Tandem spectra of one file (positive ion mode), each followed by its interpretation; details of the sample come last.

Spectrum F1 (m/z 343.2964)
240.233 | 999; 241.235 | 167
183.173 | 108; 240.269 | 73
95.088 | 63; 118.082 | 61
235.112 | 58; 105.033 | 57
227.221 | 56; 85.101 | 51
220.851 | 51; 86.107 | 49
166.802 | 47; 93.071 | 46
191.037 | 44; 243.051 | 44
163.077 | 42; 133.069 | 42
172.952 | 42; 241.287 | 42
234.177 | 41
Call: Ion formula C19H39N2O3+; adduct and structure open. Elutes at 5.1 min.
Annotated peaks: 85.101: C6H13+; 93.071: C7H9+; 105.033: C7H5O+; 183.173: C12H23O+; 240.233: C15H30NO+; 240.269: C16H34N+; 241.287: C17H37+

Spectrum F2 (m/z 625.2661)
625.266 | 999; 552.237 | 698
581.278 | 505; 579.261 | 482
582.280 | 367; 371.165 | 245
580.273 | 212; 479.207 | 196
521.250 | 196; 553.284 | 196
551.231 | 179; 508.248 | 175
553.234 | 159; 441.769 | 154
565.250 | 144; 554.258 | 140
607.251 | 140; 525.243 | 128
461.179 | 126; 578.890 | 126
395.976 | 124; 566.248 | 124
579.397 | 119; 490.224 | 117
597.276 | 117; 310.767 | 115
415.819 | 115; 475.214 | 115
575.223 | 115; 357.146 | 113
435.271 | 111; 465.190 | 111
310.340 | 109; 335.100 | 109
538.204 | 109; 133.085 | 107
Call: Ion C35H37N4O7+, likely [M+H]+ of C35H36N4O7; structure open. Likely class: Tetrapyrroles and derivatives. Elutes at 6.7 min.
Annotated peaks: 335.100: C14H15N4O6+; 371.165: C25H23O3+; 435.271: C32H35O+; 490.224: C29H32NO6+; 551.231: C32H31N4O5+; 552.237: C34H34NO6+; 553.234: C33H33N2O6+; 553.284: C33H37N4O4+; 554.258: C34H36NO6+; 579.261: C34H35N4O5+; 581.278: C34H37N4O5+; 597.276: C34H37N4O6+; 607.251: C35H35N4O6+; 625.266: precursor

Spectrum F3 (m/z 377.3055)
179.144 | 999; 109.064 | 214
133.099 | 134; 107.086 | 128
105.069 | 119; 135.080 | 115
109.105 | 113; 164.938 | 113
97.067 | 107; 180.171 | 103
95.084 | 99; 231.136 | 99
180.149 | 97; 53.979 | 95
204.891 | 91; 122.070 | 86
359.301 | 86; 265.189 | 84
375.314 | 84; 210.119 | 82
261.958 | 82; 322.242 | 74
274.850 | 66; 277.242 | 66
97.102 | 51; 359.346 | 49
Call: Ion formula C24H41O3+; adduct and structure open. Elutes at 7.5 min.
Annotated peaks: 97.102: C7H13+; 105.069: C8H9+; 107.086: C8H11+; 109.064: C7H9O+; 135.080: C9H11O+; 179.144: C12H19O+

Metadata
Source: Porites
Acquired on: maXis
Study design: Coral (Porites) samples were collected to allow 3D visualization of the coral metabolome.
Material: coral tissue
Dataset: 3D Coral Metabolomics
Tags: coral
Repository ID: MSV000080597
